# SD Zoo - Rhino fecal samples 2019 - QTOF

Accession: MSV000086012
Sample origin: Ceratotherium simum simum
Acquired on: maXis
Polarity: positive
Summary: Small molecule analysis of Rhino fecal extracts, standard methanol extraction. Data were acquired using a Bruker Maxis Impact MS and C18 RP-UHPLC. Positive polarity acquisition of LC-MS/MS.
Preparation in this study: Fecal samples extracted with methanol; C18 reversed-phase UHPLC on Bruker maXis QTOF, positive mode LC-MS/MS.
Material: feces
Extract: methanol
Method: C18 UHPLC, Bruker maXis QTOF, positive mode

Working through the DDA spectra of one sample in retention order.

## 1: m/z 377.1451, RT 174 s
MAIN PEAKS: 243.089,244.093,377.147 [precursor] | OTHER PEAKS: 123.044,130.085,136.062,152.107,172.089 [C12H12O+•],190.097,198.066,200.082 [C11H10N3O+],202.074,216.077,234.023,287.099,315.096,358.211,359.129
Formula C17H20N4O6, ion [M+H]+. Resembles Riboflavin (Cc1cc2nc3c(O)nc(=O)nc-3n(CC(O)C(O)C(O)CO)c2cc1C) but not peak for peak; possibly an isomer. (Pteridines and derivatives)

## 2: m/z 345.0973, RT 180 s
MAIN PEAKS: 253.087 [C16H13O3+ loss of C2H4O4],263.071 [C17H11O3+ loss of CH6O4],281.082 [C17H13O4+ loss of CH2O2 + H2O] | OTHER PEAKS: 114.055,118.087,123.045 [C7H7O2+],145.063,207.082 [C15H11O+],211.076 [C14H11O2+],219.082 [C16H11O+],235.076 [C16H11O2+],237.091,264.076,265.086 [C17H13O3+ loss of CH4O4],279.063,282.087,291.063,309.076
Ion C18H17O7+, likely [M+H]+ of C18H16O7; structure open.

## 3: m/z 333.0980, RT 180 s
MAIN PEAKS: 107.050 [C7H7O+],195.080,223.077 [C15H11O2+],241.088 [C15H13O3+ loss of C2H4O4],242.088,269.081 [C16H13O4+ loss of CH2O2 + H2O],287.093 [C16H15O5+ loss of CH2O2] | OTHER PEAKS: 97.064,101.060 [C5H9O2+],123.045 [C7H7O2+],131.046,148.075,162.055,171.080,199.075,213.092 [C14H13O2+],233.125,243.094
Ion C17H17O7+, likely [M+H]+ of C17H16O7; structure open.
